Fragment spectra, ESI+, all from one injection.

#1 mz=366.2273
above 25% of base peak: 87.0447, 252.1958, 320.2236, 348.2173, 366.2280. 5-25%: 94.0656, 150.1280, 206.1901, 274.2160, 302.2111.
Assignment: Likely formula C20H31NO5 ([M+H]+, ion C20H32NO5+). RT 9.5 min.
Assigned peaks: 87.0447 = C4H7O2+; 94.0656 = C6H8N+; 150.1280 = C10H16N+; 252.1958 = C15H26NO2+; 320.2236 = C19H30NO3+; 348.2173 = C20H30NO4+; 366.2280 = C20H32NO5+ precursor

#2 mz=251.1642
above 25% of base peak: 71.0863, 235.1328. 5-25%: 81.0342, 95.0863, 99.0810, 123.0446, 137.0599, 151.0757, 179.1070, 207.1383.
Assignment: Composition C15H23O3+; not identified further. RT 7.8 min.
Assigned peaks: 71.0863 = C5H11+; 81.0342 = C5H5O+; 95.0863 = C7H11+; 99.0810 = C6H11O+; 123.0446 = C7H7O2+; 137.0599 = C8H9O2+; 151.0757 = C9H11O2+; 179.1070 = C11H15O2+; 207.1383 = C13H19O2+; 235.1328 = C14H19O3+

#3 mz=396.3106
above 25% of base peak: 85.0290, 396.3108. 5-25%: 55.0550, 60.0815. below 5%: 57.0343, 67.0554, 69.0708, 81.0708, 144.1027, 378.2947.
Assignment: Composition C23H42NO4+; not identified further. RT 8.3 min.
Assigned peaks: 55.0550 = C4H7+; 57.0343 = C3H5O+; 60.0815 = C3H10N+; 67.0554 = C5H7+; 69.0708 = C5H9+; 81.0708 = C6H9+; 85.0290 = C4H5O2+; 396.3108 = C23H42NO4+ precursor

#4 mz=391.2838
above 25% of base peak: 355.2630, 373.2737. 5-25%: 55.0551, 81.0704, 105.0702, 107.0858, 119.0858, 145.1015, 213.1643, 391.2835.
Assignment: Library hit: cholic acid; C24H40O5; [M+H-H2O]+; CC(CCC(=O)O)C1CCC2C3C(O)CC4CC(O)CCC4(C)C3CC(O)C12C. No standard was run, so an isomer is possible. RT 7.2 min.
Assigned peaks: 55.0551 = C4H7+; 81.0704 = C6H9+; 105.0702 = C8H9+; 107.0858 = C8H11+; 119.0858 = C9H11+; 145.1015 = C11H13+; 213.1643 = C16H21+; 355.2630 = C24H35O2+; 373.2737 = C24H37O3+; 391.2835 = C24H39O4+ precursor

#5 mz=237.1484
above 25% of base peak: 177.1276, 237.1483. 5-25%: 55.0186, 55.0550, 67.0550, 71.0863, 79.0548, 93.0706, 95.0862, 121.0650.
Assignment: Composition C14H21O3+; not identified further. RT 7.7 min.
Assigned peaks: 55.0186 = C3H3O+; 55.0550 = C4H7+; 67.0550 = C5H7+; 71.0863 = C5H11+; 79.0548 = C6H7+; 93.0706 = C7H9+; 95.0862 = C7H11+; 121.0650 = C8H9O+; 177.1276 = C12H17O+; 237.1483 = C14H21O3+ precursor

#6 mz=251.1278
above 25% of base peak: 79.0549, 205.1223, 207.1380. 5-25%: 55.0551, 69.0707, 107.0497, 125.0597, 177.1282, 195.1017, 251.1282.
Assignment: Composition C14H19O4+; not identified further. RT 7.9 min.
Assigned peaks: 55.0551 = C4H7+; 69.0707 = C5H9+; 79.0549 = C6H7+; 107.0497 = C7H7O+; 125.0597 = C7H9O2+; 177.1282 = C12H17O+; 195.1017 = C11H15O3+; 205.1223 = C13H17O2+; 207.1380 = C13H19O2+; 251.1282 = C14H19O4+ precursor

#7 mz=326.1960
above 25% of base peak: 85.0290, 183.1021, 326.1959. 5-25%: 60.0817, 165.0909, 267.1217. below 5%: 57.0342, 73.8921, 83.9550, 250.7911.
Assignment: acylcarnitine; CAR 10:3;O; C17H27NO5; [M+H]+. RT 5.7 min.
Assigned peaks: 57.0342 = C3H5O+; 60.0817 = C3H10N+; 85.0290 = C4H5O2+; 165.0909 = C10H13O2+; 183.1021 = C10H15O3+; 326.1959 = C17H28NO5+ precursor

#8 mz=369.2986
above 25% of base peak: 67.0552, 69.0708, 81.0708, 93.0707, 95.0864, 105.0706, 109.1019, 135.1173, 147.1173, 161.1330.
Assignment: Composition C22H41O4+; not identified further. RT 14.3 min.
Assigned peaks: 67.0552 = C5H7+; 69.0708 = C5H9+; 81.0708 = C6H9+; 93.0707 = C7H9+; 95.0864 = C7H11+; 105.0706 = C8H9+; 109.1019 = C8H13+; 135.1173 = C10H15+; 147.1173 = C11H15+; 161.1330 = C12H17+

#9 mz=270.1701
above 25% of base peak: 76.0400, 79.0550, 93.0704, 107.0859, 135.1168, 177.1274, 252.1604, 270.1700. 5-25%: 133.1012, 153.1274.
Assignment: Likely formula C14H23NO4 ([M+H]+, ion C14H24NO4+). RT 5.5 min.
Assigned peaks: 76.0400 = C2H6NO2+; 79.0550 = C6H7+; 93.0704 = C7H9+; 107.0859 = C8H11+; 133.1012 = C10H13+; 135.1168 = C10H15+; 153.1274 = C10H17O+; 177.1274 = C12H17O+; 252.1604 = C14H22NO3+; 270.1700 = C14H24NO4+ precursor
Structure candidates for C14H23NO4 [M+H]+, most likely first: CCCCCC1C(=O)CCC1CC(=O)NCC(=O)O (in silico) (0.12); other (0.88)

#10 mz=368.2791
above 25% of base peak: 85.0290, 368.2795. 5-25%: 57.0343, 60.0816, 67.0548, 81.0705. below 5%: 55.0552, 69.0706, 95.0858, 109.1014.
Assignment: Composition C21H38NO4+; not identified further. RT 7.3 min.
Assigned peaks: 57.0343 = C3H5O+; 60.0816 = C3H10N+; 67.0548 = C5H7+; 69.0706 = C5H9+; 81.0705 = C6H9+; 85.0290 = C4H5O2+; 95.0858 = C7H11+; 368.2795 = C21H38NO4+ precursor

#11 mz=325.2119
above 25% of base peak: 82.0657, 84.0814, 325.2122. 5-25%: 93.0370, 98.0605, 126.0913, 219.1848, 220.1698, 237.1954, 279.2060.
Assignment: Composition C17H29N2O4+; not identified further. RT 5.6 min.
Assigned peaks: 82.0657 = C5H8N+; 84.0814 = C5H10N+; 98.0605 = C5H8NO+; 126.0913 = C7H12NO+; 220.1698 = C14H22NO+; 325.2122 = C17H29N2O4+ precursor

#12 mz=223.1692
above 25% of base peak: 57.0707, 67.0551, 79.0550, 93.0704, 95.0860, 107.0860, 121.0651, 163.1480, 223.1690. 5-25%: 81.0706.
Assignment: Composition C14H23O2+; not identified further. RT 6.1 min.
Assigned peaks: 57.0707 = C4H9+; 67.0551 = C5H7+; 79.0550 = C6H7+; 81.0706 = C6H9+; 93.0704 = C7H9+; 95.0860 = C7H11+; 107.0860 = C8H11+; 121.0651 = C8H9O+; 163.1480 = C12H19+; 223.1690 = C14H23O2+ precursor

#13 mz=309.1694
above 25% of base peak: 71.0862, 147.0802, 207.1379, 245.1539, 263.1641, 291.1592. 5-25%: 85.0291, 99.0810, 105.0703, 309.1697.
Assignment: Composition C17H25O5+; not identified further. RT 8.5 min.
Assigned peaks: 71.0862 = C5H11+; 85.0291 = C4H5O2+; 99.0810 = C6H11O+; 105.0703 = C8H9+; 147.0802 = C10H11O+; 207.1379 = C13H19O2+; 245.1539 = C16H21O2+; 263.1641 = C16H23O3+; 291.1592 = C17H23O4+; 309.1697 = C17H25O5+ precursor

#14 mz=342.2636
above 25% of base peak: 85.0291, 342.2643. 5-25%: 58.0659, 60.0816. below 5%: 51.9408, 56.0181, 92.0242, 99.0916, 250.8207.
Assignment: Composition C19H36NO4+; not identified further. RT 6.7 min.
Assigned peaks: 58.0659 = C3H8N+; 60.0816 = C3H10N+; 85.0291 = C4H5O2+; 342.2643 = C19H36NO4+ precursor

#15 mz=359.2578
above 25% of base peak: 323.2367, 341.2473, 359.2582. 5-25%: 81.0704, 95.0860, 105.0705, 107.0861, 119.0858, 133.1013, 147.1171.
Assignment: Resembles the [M+H-H2O]+ spectrum of Deoxycholic acid (CC(CCC(=O)O)C1CCC2C3CCC4CC(O)CCC4(C)C3CC(O)C12C, m/z 375.2894); the precursor differs by -CH4. That gives C23H35O3+. The link is tentative. RT 8.6 min.
Assigned peaks: 81.0704 = C6H9+; 95.0860 = C7H11+; 105.0705 = C8H9+; 107.0861 = C8H11+; 119.0858 = C9H11+; 133.1013 = C10H13+; 147.1171 = C11H15+; 323.2367 = C23H31O+; 341.2473 = C23H33O2+; 359.2582 = C23H35O3+ precursor

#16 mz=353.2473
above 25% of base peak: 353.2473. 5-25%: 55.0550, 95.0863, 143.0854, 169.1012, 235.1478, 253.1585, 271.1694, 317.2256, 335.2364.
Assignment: Composition C24H33O2+; not identified further. RT 6.7 min.
Assigned peaks: 55.0550 = C4H7+; 95.0863 = C7H11+; 143.0854 = C11H11+; 169.1012 = C13H13+; 271.1694 = C18H23O2+; 353.2473 = C24H33O2+ precursor
Structure candidates for C24H36O4 [M+H-2H2O]+, most likely first: 3alpha,12alpha-Dihydroxy-5beta-chola-8,14-dien-24-oic Acid, CC(CCC(=O)O)C1CC=C2C3=C(CC(O)C21C)C1(C)CCC(O)CC1CC3 (0.11); other (0.89)

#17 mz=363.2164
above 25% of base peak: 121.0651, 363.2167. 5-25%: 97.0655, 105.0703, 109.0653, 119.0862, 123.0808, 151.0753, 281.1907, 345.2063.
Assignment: Likely formula C21H30O5 ([M+H]+, ion C21H31O5+). Class: Steroids and steroid derivatives. RT 6.1 min.
Assigned peaks: 97.0655 = C6H9O+; 105.0703 = C8H9+; 109.0653 = C7H9O+; 119.0862 = C9H11+; 121.0651 = C8H9O+; 123.0808 = C8H11O+; 151.0753 = C9H11O2+; 281.1907 = C20H25O+; 345.2063 = C21H29O4+; 363.2167 = C21H31O5+ precursor
Structure candidates for C21H30O5 [M+H]+, most likely first: Hydrocortisone, CC12CCC(=O)C=C1CCC1C2C(O)CC2(C)C1CCC2(O)C(=O)CO (0.13); 6-Hydroxycorticosterone, CC12CCC(=O)C=C1C(O)CC1C2C(O)CC2(C)C(C(=O)CO)CCC12 (0.07); CC12CCC(=O)C=C1CCC1C2C(O)CC2(C=O)C(C(O)CO)CCC12 (0.06); CC12CCC(=O)C=C1CCC1C2C(O)CC2(C)C(C(=O)C(O)O)CCC12 (0.05); other (0.69)

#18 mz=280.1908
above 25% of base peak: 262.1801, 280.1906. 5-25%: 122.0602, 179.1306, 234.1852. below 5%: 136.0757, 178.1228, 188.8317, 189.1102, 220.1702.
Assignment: Likely formula C16H25NO3 ([M+H]+, ion C16H26NO3+). RT 5.3 min.
Assigned peaks: 122.0602 = C7H8NO+; 136.0757 = C8H10NO+; 178.1228 = C11H16NO+; 179.1306 = C11H17NO+•; 220.1702 = C14H22NO+; 234.1852 = C15H24NO+; 262.1801 = C16H24NO2+; 280.1906 = C16H26NO3+ precursor

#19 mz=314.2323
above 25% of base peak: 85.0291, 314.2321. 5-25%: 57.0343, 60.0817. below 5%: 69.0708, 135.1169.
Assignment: Composition C17H32NO4+; not identified further. Class: Fatty Acyls. RT 6.0 min.
Assigned peaks: 57.0343 = C3H5O+; 60.0817 = C3H10N+; 85.0291 = C4H5O2+; 314.2321 = C17H32NO4+ precursor

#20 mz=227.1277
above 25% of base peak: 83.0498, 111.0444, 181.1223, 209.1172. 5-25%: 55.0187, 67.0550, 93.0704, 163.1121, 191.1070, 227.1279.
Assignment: Likely formula C12H18O4 ([M+H]+, ion C12H19O4+). RT 5.9 min.
Assigned peaks: 55.0187 = C3H3O+; 67.0550 = C5H7+; 83.0498 = C5H7O+; 93.0704 = C7H9+; 111.0444 = C6H7O2+; 163.1121 = C11H15O+; 181.1223 = C11H17O2+; 191.1070 = C12H15O2+; 209.1172 = C12H17O3+; 227.1279 = C12H19O4+ precursor

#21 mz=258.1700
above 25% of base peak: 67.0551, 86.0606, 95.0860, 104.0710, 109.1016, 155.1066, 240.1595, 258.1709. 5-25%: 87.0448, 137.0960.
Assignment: Likely formula C13H23NO4 ([M+H]+, ion C13H24NO4+). RT 5.7 min.
Assigned peaks: 67.0551 = C5H7+; 86.0606 = C4H8NO+; 87.0448 = C4H7O2+; 95.0860 = C7H11+; 104.0710 = C4H10NO2+; 109.1016 = C8H13+; 137.0960 = C9H13O+; 155.1066 = C9H15O2+; 240.1595 = C13H22NO3+; 258.1709 = C13H24NO4+ precursor

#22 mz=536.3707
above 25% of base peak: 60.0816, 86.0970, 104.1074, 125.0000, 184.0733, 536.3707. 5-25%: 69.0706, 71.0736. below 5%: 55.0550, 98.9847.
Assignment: Fragments are those of a lysophosphatidylcholine. Mass fits LPC 19:1, C27H54NO7P, as [M+H]+. RT 12.2 min.
Assigned peaks: 55.0550 = C4H7+; 60.0816 = C3H10N+; 69.0706 = C5H9+; 86.0970 = C5H12N+; 104.1074 = C5H14NO+; 125.0000 = C2H6O4P+; 184.0733 = C5H15NO4P+; 536.3707 = C27H55NO7P+ precursor

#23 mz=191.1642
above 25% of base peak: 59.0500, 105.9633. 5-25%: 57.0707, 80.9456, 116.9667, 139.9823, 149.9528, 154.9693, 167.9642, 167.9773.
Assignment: Likely formula C10H22O3 ([M+H]+, ion C10H23O3+). RT 6.6 min.
Assigned peaks: 57.0707 = C4H9+; 59.0500 = C3H7O+
Structure candidates for C10H22O3 [M+H]+, most likely first: 1-(1-butoxypropan-2-yloxy)propan-2-ol, CCCCOCC(C)OCC(C)O (0.21); 3-(3-butoxypropoxy)propan-1-ol, CCCCOCCCOCCCO (in silico) (0.05); 2-(2-butoxypropoxy)propan-1-ol, CCCCOC(C)COC(C)CO (0.04); other (0.70)

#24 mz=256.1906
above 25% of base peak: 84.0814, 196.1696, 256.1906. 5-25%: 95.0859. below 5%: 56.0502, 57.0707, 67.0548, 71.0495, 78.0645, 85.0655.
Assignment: Likely formula C14H25NO3 ([M+H]+, ion C14H26NO3+). RT 5.4 min.
Assigned peaks: 56.0502 = C3H6N+; 57.0707 = C4H9+; 67.0548 = C5H7+; 71.0495 = C4H7O+; 84.0814 = C5H10N+; 85.0655 = C5H9O+; 95.0859 = C7H11+; 196.1696 = C12H22NO+; 256.1906 = C14H26NO3+ precursor
Structure candidates for C14H25NO3 [M+H]+, most likely first: 2-[1-(2-hydroxycycloheptyl)piperidin-2-yl]acetic acid, O=C(O)CC1CCCCN1C1CCCCCC1O (0.24); other (0.76)

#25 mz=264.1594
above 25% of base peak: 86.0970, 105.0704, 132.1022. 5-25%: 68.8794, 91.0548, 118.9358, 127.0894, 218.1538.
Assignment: Likely formula C15H21NO3 ([M+H]+, ion C15H22NO3+). RT 6.8 min.
Assigned peaks: 86.0970 = C5H12N+; 91.0548 = C7H7+; 105.0704 = C8H9+; 132.1022 = C6H14NO2+; 218.1538 = C14H20NO+

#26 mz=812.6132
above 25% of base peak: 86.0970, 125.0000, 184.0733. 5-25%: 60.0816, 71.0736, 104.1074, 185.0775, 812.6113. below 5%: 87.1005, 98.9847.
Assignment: phosphatidylcholine; PC 38:3; C46H86NO8P; [M+H]+. Only the total of carbons and double bonds is known. RT 11.3 min.
Assigned peaks: 60.0816 = C3H10N+; 86.0970 = C5H12N+; 104.1074 = C5H14NO+; 125.0000 = C2H6O4P+; 184.0733 = C5H15NO4P+; 812.6113 = C46H87NO8P+ precursor

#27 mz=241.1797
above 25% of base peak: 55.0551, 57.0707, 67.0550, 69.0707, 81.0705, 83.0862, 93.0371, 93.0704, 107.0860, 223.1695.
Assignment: Level 3: related to the [M+H]+ ion of 2-(7-hydroxy-6-methyloctyl)-2H-furan-5-one, CC(O)C(C)CCCCCC1C=CC(=O)O1, with +CH2 (+14.0157 Da). Formula C14H24O3, [M+H]+. The scaffold is a hypothesis. RT 6.6 min.
Assigned peaks: 55.0551 = C4H7+; 57.0707 = C4H9+; 67.0550 = C5H7+; 69.0707 = C5H9+; 81.0705 = C6H9+; 83.0862 = C6H11+; 93.0704 = C7H9+; 107.0860 = C8H11+; 223.1695 = C14H23O2+

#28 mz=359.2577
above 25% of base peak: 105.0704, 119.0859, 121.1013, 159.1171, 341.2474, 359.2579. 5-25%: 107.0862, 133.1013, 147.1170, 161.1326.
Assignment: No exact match. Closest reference: Deoxycholic acid, CC(CCC(=O)O)C1CCC2C3CCC4CC(O)CCC4(C)C3CC(O)C12C ([M+H-H2O]+ 375.2894), shifted by -16.0313 (-CH4). That gives C23H35O3+. The scaffold is a hypothesis. RT 6.1 min.
Assigned peaks: 105.0704 = C8H9+; 107.0862 = C8H11+; 119.0859 = C9H11+; 121.1013 = C9H13+; 133.1013 = C10H13+; 147.1170 = C11H15+; 159.1171 = C12H15+; 161.1326 = C12H17+; 341.2474 = C23H33O2+; 359.2579 = C23H35O3+ precursor

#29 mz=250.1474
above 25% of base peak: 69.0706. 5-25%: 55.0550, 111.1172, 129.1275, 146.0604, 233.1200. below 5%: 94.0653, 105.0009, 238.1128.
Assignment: Composition C11H24NO3S+; not identified further. Class: Carboxylic acids and derivatives. RT 5.2 min.
Assigned peaks: 55.0550 = C4H7+; 69.0706 = C5H9+; 105.0009 = C3H5O2S+; 111.1172 = C8H15+; 129.1275 = C8H17O+

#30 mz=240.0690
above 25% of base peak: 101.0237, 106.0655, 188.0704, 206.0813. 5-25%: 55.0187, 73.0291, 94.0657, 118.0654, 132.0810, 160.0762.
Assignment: Likely formula C11H13NO3S ([M+H]+, ion C11H14NO3S+). RT 5.5 min.
Assigned peaks: 55.0187 = C3H3O+; 73.0291 = C3H5O2+; 94.0657 = C6H8N+; 101.0237 = C4H5O3+; 106.0655 = C7H8N+; 118.0654 = C8H8N+; 132.0810 = C9H10N+; 160.0762 = C10H10NO+; 188.0704 = C11H10NO2+; 206.0813 = C11H12NO3+
Structure candidates for C11H13NO3S [M+H]+, most likely first: O=C(O)CCC(=O)Nc1ccccc1CS (in silico) (0.20); other (0.80)

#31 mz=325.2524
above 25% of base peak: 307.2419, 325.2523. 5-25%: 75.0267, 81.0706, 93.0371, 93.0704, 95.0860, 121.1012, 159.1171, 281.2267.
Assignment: Composition C23H33O+; not identified further. RT 8.3 min.
Assigned peaks: 81.0706 = C6H9+; 93.0704 = C7H9+; 95.0860 = C7H11+; 121.1012 = C9H13+; 159.1171 = C12H15+; 281.2267 = C21H29+; 307.2419 = C23H31+; 325.2523 = C23H33O+ precursor

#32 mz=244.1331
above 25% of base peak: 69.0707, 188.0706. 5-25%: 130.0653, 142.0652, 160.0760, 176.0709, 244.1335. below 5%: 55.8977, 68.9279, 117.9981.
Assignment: Likely formula C15H17NO2 ([M+H]+, ion C15H18NO2+). RT 8.1 min.
Assigned peaks: 69.0707 = C5H9+; 130.0653 = C9H8N+; 142.0652 = C10H8N+; 160.0760 = C10H10NO+; 176.0709 = C10H10NO2+; 188.0706 = C11H10NO2+; 244.1335 = C15H18NO2+ precursor
Structure candidates for C15H17NO2 [M+H]+, most likely first: Monaprenylindole A, CC(C)=CCc1ccc2c(CC(=O)O)c[nH]c2c1 (0.10); CC(C)=CCOC(=O)Cc1c[nH]c2ccccc12 (in silico) (0.06); other (0.84)

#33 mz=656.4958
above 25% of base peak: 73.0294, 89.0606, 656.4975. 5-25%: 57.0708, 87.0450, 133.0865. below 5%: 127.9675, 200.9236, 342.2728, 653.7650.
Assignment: Likely formula C33H66O11 ([M+NH4]+, ion C33H70NO11+). RT 14.4 min.
Assigned peaks: 57.0708 = C4H9+; 73.0294 = C3H5O2+; 87.0450 = C4H7O2+; 89.0606 = C4H9O2+; 133.0865 = C6H13O3+; 656.4975 = C33H70NO11+ precursor
Structure candidates for C33H66O11 [M+NH4]+, most likely first: CCCCCCCCCCCCCOCCOCCOCCOCCOCCOCCOCCOCCOCCC(=O)OC (0.05); CCCCCCCCCCCCCOCCOCCOCCOCCOCCOCCOCCOCCOCCOC(C)=O (0.05); CCCCCCCCCCOCCOCCOCCOCCOCCOCCOCCOCCOCCC(=O)OC(C)(C)C (0.03); other (0.87)

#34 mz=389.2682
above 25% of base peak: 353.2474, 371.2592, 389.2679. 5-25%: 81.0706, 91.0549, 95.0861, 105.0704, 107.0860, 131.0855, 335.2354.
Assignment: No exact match. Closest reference: Deoxycholic acid, CC(CCC(=O)O)C1CCC2C3CCC4CC(O)CCC4(C)C3CC(O)C12C ([M+H-H2O]+ 375.2894), shifted by +13.9793 (+O -H2). That gives C24H37O4+. Treat the relationship as a lead only. RT 7.3 min.
Assigned peaks: 81.0706 = C6H9+; 91.0549 = C7H7+; 95.0861 = C7H11+; 105.0704 = C8H9+; 107.0860 = C8H11+; 131.0855 = C10H11+; 353.2474 = C24H33O2+; 371.2592 = C24H35O3+; 389.2679 = C24H37O4+ precursor

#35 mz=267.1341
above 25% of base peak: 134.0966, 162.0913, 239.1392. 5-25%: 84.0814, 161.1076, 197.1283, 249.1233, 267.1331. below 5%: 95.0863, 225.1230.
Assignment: Likely formula C13H18N2O4 ([M+H]+, ion C13H19N2O4+). Class: Carboxylic acids and derivatives. RT 5.4 min.
Assigned peaks: 84.0814 = C5H10N+; 95.0863 = C7H11+; 134.0966 = C9H12N+; 161.1076 = C10H13N2+; 162.0913 = C10H12NO+; 197.1283 = C10H17N2O2+; 239.1392 = C12H19N2O3+; 249.1233 = C13H17N2O3+; 267.1331 = C13H19N2O4+ precursor
Structure candidates for C13H18N2O4 [M+H]+, most likely first: CC(=O)NC(CCCCn1cccc1C=O)C(=O)O (in silico) (0.19); other (0.81)

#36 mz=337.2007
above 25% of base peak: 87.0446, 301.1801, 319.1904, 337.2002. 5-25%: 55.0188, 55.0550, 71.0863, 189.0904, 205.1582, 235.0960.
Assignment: Composition C19H29O5+; not identified further. RT 9.8 min.
Assigned peaks: 55.0188 = C3H3O+; 55.0550 = C4H7+; 71.0863 = C5H11+; 87.0446 = C4H7O2+; 301.1801 = C19H25O3+; 319.1904 = C19H27O4+; 337.2002 = C19H29O5+ precursor

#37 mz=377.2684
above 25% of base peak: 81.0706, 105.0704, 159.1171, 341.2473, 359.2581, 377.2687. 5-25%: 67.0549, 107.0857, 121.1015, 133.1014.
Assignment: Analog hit: cholic acid | CC(CCC(=O)O)C1CCC2C3C(O)CC4CC(O)CCC4(C)C3CC(O)C12C | [M+H-H2O]+ | delta -14.0157 | -CH2. That gives C23H37O4+. The link is tentative. RT 6.1 min.
Assigned peaks: 67.0549 = C5H7+; 81.0706 = C6H9+; 105.0704 = C8H9+; 107.0857 = C8H11+; 121.1015 = C9H13+; 133.1014 = C10H13+; 159.1171 = C12H15+; 341.2473 = C23H33O2+; 359.2581 = C23H35O3+; 377.2687 = C23H37O4+ precursor

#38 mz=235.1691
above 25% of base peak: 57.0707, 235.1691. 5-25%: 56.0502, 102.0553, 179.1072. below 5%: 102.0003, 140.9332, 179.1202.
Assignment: Likely formula C15H22O2 ([M+H]+, ion C15H23O2+). RT 11.2 min.
Assigned peaks: 57.0707 = C4H9+; 179.1072 = C11H15O2+; 235.1691 = C15H23O2+ precursor
Structure candidates for C15H22O2 [M+H]+, most likely first: 3,5-Ditert-butyl-4-hydroxybenzaldehyde, CC(C)(C)c1cc(C=O)cc(C(C)(C)C)c1O (0.49); 3,5-Di-tert-butylsalicylaldehyde, CC(C)(C)c1cc(C=O)c(O)c(C(C)(C)C)c1 (0.07); 2-methylpropyl 4-tert-butylbenzoate, CC(C)COC(=O)c1ccc(C(C)(C)C)cc1 (0.03); other (0.41)

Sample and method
Species: Mus musculus domesticus
Acquired on: Q Exactive
Material: serum
Dataset: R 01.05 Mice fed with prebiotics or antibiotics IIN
